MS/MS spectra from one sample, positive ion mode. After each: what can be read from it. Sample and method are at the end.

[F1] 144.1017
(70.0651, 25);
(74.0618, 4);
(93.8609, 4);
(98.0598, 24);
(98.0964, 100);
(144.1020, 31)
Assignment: Ion formula C7H14NO2+; adduct and structure open. Elutes at 13.1 min. CE 50.
Fragment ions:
70.0651 C4H8N+ (C3H6O2 lost)
98.0598 C5H8NO+ (C2H6O lost)
98.0964 C6H12N+ (CH2O2 lost)
144.1020 C7H14NO2+ precursor

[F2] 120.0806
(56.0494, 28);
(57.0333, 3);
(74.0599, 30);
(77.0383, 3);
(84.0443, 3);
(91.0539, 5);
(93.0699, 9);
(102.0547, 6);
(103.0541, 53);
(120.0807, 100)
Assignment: Ion formula C8H10N+; adduct and structure open. May be an in-source fragment. Elutes at 13.0 min. CE 50.
Fragment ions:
56.0494 C3H6N+ (C5H4 lost)
77.0383 C6H5+ (C2H5N lost)
91.0539 C7H7+ (CH3N lost)
93.0699 C7H9+ (HCN lost)
103.0541 C8H7+ (NH3 lost)
120.0807 C8H10N+ precursor

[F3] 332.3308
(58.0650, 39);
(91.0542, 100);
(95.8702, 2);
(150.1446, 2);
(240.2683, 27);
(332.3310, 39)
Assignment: Ion formula C23H42N+; adduct and structure open. Elutes at 13.1 min. CE 50.
Fragment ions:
58.0650 C3H8N+
91.0542 C7H7+
240.2683 C16H34N+ (C7H8 lost)
332.3310 C23H42N+ precursor

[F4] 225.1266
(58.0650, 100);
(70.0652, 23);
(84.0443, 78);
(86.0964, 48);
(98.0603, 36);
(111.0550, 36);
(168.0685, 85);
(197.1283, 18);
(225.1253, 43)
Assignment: Ion formula C8H21N2O3S+; adduct and structure open. Class: Organic sulfonic acids and derivatives. Elutes at 13.1 min. CE 50.
Fragment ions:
58.0650 C3H8N+ (C5H13NO3S lost)
70.0652 C4H8N+ (C4H13NO3S lost)
84.0443 C4H6NO+ (C4H15NO2S lost)
86.0964 C5H12N+ (C3H9NO3S lost)
98.0603 C5H8NO+ (C3H13NO2S lost)
111.0550 C5H7N2O+ (C3H14O2S lost)
168.0685 C5H14NO3S+ (C3H7N lost)
225.1253 C8H21N2O3S+ precursor
Chance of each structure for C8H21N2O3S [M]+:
3-aminopropyl-dimethyl-(3-sulfopropyl)azanium, C[N+](C)(CCCN)CCCS(=O)(=O)O (30%)
something else (70%)

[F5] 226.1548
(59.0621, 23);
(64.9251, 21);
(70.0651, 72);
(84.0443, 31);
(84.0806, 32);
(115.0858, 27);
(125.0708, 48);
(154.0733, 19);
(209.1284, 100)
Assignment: C11H20N3O2+; most likely C11H19N3O2 as [M+H]+. No structure assigned. Class: Carboxylic acids and derivatives. Elutes at 13.0 min. CE 50.
Fragment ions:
70.0651 C4H8N+ (C7H12N2O2 lost)
84.0443 C4H6NO+ (C7H14N2O lost)
84.0806 C5H10N+ (C6H10N2O2 lost)
115.0858 C5H11N2O+ (C6H9NO lost)
125.0708 C6H9N2O+ (C5H11NO lost)
154.0733 C7H10N2O2+•
209.1284 C11H17N2O2+ (NH3 lost)
Chance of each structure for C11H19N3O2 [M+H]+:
NCCCCC1NC(=O)C2CCCN2C1=O (30%)
something else (70%)

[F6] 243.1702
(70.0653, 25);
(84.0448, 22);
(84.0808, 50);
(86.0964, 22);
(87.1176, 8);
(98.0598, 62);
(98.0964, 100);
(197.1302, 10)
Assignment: Ion formula C12H23N2O3+; adduct and structure open. Elutes at 13.0 min. CE 50.
Fragment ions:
70.0653 C4H8N+ (C8H15NO3 lost)
84.0448 C4H6NO+ (C8H17NO2 lost)
84.0808 C5H10N+ (C7H13NO3 lost)
86.0964 C5H12N+ (C7H11NO3 lost)
87.1176 C6H15+ (C6H8N2O3 lost)
98.0598 C5H8NO+ (C7H15NO2 lost)
98.0964 C6H12N+ (C6H11NO3 lost)

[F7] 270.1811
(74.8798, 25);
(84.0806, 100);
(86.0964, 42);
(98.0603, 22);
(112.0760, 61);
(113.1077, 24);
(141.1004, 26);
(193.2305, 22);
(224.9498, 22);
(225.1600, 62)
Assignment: Ion formula C13H24N3O3+; adduct and structure open. Elutes at 13.0 min. CE 50.
Fragment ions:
84.0806 C5H10N+ (C8H14N2O3 lost)
86.0964 C5H12N+ (C8H12N2O3 lost)
98.0603 C5H8NO+ (C8H16N2O2 lost)
112.0760 C6H10NO+ (C7H14N2O2 lost)
113.1077 C6H13N2+ (C7H11NO3 lost)
225.1600 C12H21N2O2+ (CH3NO lost)

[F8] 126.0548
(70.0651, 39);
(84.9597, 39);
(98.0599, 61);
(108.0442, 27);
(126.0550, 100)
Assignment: Ion formula C6H8NO2+; adduct and structure open. Elutes at 13.1 min. CE 50.
Fragment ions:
70.0651 C4H8N+ (C2O2 lost)
98.0599 C5H8NO+ (CO lost)
108.0442 C6H6NO+ (H2O lost)
126.0550 C6H8NO2+ precursor

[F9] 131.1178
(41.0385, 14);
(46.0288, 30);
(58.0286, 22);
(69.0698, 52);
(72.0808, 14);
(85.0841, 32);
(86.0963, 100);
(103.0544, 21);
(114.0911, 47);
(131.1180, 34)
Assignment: C6H15N2O+; most likely C6H14N2O as [M+H]+. No structure assigned. Class: Carboxylic acids and derivatives. Elutes at 13.1 min. CE 50.
Fragment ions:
41.0385 C3H5+ (C3H10N2O lost)
46.0288 CH4NO+ (C5H11N lost)
58.0286 C2H4NO+ (C4H11N lost)
69.0698 C5H9+ (CH6N2O lost)
72.0808 C4H10N+ (C2H5NO lost)
86.0963 C5H12N+ (CH3NO lost)
114.0911 C6H12NO+ (NH3 lost)
131.1180 C6H15N2O+ precursor
Chance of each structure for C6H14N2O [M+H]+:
N-(5-aminopentyl)formamide, NCCCCCNC=O (45%)
something else (55%)

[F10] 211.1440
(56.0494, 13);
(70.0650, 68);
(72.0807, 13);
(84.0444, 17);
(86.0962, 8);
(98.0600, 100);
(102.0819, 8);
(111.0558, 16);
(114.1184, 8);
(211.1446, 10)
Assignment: Ion formula C11H19N2O2+; adduct and structure open. Class: Carboxylic acids and derivatives. Elutes at 13.0 min. CE 50.
Fragment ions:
56.0494 C3H6N+ (C8H13NO2 lost)
70.0650 C4H8N+ (C7H11NO2 lost)
72.0807 C4H10N+ (C7H9NO2 lost)
84.0444 C4H6NO+ (C7H13NO lost)
86.0962 C5H12N+ (C6H7NO2 lost)
98.0600 C5H8NO+ (C6H11NO lost)
111.0558 C5H7N2O+ (C6H12O lost)
211.1446 C11H19N2O2+ precursor

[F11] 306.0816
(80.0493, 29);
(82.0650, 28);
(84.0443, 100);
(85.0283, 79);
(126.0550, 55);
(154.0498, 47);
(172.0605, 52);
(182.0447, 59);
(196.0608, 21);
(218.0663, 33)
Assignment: C11H16NO9+; most likely C11H15NO9 as [M+H]+. No structure assigned. Elutes at 13.0 min. CE 50.
Fragment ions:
80.0493 C5H6N+
82.0650 C5H8N+
84.0443 C4H6NO+
85.0283 C4H5O2+
126.0550 C6H8NO2+ (C5H8O7 lost)
154.0498 C7H8NO3+ (C4H8O6 lost)
172.0605 C7H10NO4+ (C4H6O5 lost)
182.0447 C8H8NO4+ (C3H8O5 lost)
196.0608 C9H10NO4+ (C2H6O5 lost)
218.0663 C8H12NO6+ (C3H4O3 lost)

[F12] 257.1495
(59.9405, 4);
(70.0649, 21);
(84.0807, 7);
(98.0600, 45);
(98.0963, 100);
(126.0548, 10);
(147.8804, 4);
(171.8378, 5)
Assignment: C12H21N2O4+; most likely C12H20N2O4 as [M+H]+. No structure assigned. Class: Carboxylic acids and derivatives. Elutes at 13.1 min. CE 50.
Fragment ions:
70.0649 C4H8N+ (C8H13NO4 lost)
84.0807 C5H10N+ (C7H11NO4 lost)
98.0600 C5H8NO+ (C7H13NO3 lost)
98.0963 C6H12N+ (C6H9NO4 lost)
126.0548 C6H8NO2+ (C6H13NO2 lost)
Chance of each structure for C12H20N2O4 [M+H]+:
CCC(C)C(NC(=O)CN1CCCC1=O)C(=O)O (10%)
CC(C)CC(NC(=O)C1CCCN1C=O)C(=O)O (in silico) (6%)
CCC(C)C(NC(=O)C1CCCN1C=O)C(=O)O (in silico) (5%)
CC(C)CC(NC(=O)CN1CCCC1=O)C(=O)O (3%)
something else (76%)

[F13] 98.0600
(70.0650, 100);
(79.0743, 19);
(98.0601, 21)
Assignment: Ion formula C5H8NO+; adduct and structure open. This ion alone may not settle the call. Elutes at 13.1 min. CE 50.
Fragment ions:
70.0650 C4H8N+ (CO lost)
98.0601 C5H8NO+ precursor

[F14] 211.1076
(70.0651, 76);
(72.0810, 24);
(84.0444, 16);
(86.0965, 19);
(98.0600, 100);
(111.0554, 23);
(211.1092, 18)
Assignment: Ion formula C10H15N2O3+; adduct and structure open. Elutes at 13.1 min. CE 50.
Fragment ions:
70.0651 C4H8N+ (C6H7NO3 lost)
72.0810 C4H10N+ (C6H5NO3 lost)
84.0444 C4H6NO+ (C6H9NO2 lost)
86.0965 C5H12N+ (C5H3NO3 lost)
98.0600 C5H8NO+ (C5H7NO2 lost)
111.0554 C5H7N2O+ (C5H8O2 lost)
211.1092 C10H15N2O3+ precursor
Chance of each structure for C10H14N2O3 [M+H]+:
Cyclic-Pro-hyp, O=C1C2CC(O)CN2C(=O)C2CCCN12 (10%)
something else (90%)

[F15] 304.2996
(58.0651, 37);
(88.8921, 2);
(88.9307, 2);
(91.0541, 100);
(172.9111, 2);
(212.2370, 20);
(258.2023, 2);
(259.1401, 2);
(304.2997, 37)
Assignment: Ion formula C21H38N+; adduct and structure open. Elutes at 13.1 min. CE 50.
Fragment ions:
58.0651 C3H8N+
91.0541 C7H7+
212.2370 C14H30N+ (C7H8 lost)
304.2997 C21H38N+ precursor

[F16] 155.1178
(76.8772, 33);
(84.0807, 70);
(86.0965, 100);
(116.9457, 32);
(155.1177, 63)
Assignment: Ion formula C8H15N2O+; adduct and structure open. Elutes at 13.1 min. CE 50.
Fragment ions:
84.0807 C5H10N+ (C3H5NO lost)
86.0965 C5H12N+ (C3H3NO lost)
155.1177 C8H15N2O+ precursor

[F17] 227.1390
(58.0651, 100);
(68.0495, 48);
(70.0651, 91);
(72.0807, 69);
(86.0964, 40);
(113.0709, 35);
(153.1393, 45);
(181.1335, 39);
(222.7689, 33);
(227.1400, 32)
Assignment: C11H19N2O3+; most likely C11H18N2O3 as [M+H]+. No structure assigned. Class: Carboxylic acids and derivatives. Elutes at 13.1 min. CE 50.
Fragment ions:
58.0651 C3H8N+ (C8H11NO3 lost)
68.0495 C4H6N+ (C7H13NO3 lost)
70.0651 C4H8N+ (C7H11NO3 lost)
72.0807 C4H10N+ (C7H9NO3 lost)
86.0964 C5H12N+ (C6H7NO3 lost)
113.0709 C5H9N2O+ (C6H10O2 lost)
153.1393 C9H17N2+ (C2H2O3 lost)
181.1335 C10H17N2O+ (CH2O2 lost)
227.1400 C11H19N2O3+ precursor
Chance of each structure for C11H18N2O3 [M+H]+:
cyclo(L-Leu-L-4-Hyp), CC(C)CC1NC(=O)C2CC(O)CN2C1=O (12%)
CC(C)CC1NC(=O)C2C(O)CCN2C1=O (10%)
CCC(C)C1NC(=O)C2C(O)CCN2C1=O (7%)
CCC(C)C1NC(=O)C2CCC(O)N2C1=O (4%)
Staphyloamide A, CCC(C)C1NC(=O)C2(O)CCCN2C1=O (4%)
something else (63%)

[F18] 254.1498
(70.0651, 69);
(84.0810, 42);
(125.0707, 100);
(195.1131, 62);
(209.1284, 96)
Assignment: Ion formula C12H20N3O3+; adduct and structure open. Class: Carboxylic acids and derivatives. Elutes at 13.1 min. CE 50.
Fragment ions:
70.0651 C4H8N+ (C8H12N2O3 lost)
84.0810 C5H10N+ (C7H10N2O3 lost)
125.0707 C6H9N2O+ (C6H11NO2 lost)
195.1131 C10H15N2O2+ (C2H5NO lost)
209.1284 C11H17N2O2+ (CH3NO lost)

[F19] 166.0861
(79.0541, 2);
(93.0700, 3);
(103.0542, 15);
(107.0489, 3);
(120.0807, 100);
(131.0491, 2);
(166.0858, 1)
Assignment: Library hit: Phenylalanine; C9H11NO2; [M+H]+; NC(Cc1ccccc1)C(=O)O. Isomers are not excluded. Belongs to Carboxylic acids and derivatives. Elutes at 13.1 min. CE 50.
Fragment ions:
79.0541 C6H7+ (C3H5NO2 lost)
93.0700 C7H9+ (C2H3NO2 lost)
103.0542 C8H7+ (CH5NO2 lost)
107.0489 C7H7O+ (C2H5NO lost)
120.0807 C8H10N+ (CH2O2 lost)
131.0491 C9H7O+ (H2O + NH3 lost)
166.0858 C9H12NO2+ precursor

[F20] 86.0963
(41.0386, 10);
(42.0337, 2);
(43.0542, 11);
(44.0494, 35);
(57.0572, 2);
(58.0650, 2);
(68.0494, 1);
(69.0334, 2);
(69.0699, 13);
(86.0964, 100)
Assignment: Ion formula C5H12N+; adduct and structure open. May be an in-source fragment. Elutes at 13.1 min. CE 50.
Fragment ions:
41.0386 C3H5+ (C2H7N lost)
42.0337 C2H4N+ (C3H8 lost)
43.0542 C3H7+ (C2H5N lost)
44.0494 C2H6N+ (C3H6 lost)
58.0650 C3H8N+ (C2H4 lost)
69.0699 C5H9+ (NH3 lost)
86.0964 C5H12N+ precursor

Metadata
Instrument: Thermo Orbitrap Exploris 240
Run type: blank
Run details: material: Bacterial cells
Dataset: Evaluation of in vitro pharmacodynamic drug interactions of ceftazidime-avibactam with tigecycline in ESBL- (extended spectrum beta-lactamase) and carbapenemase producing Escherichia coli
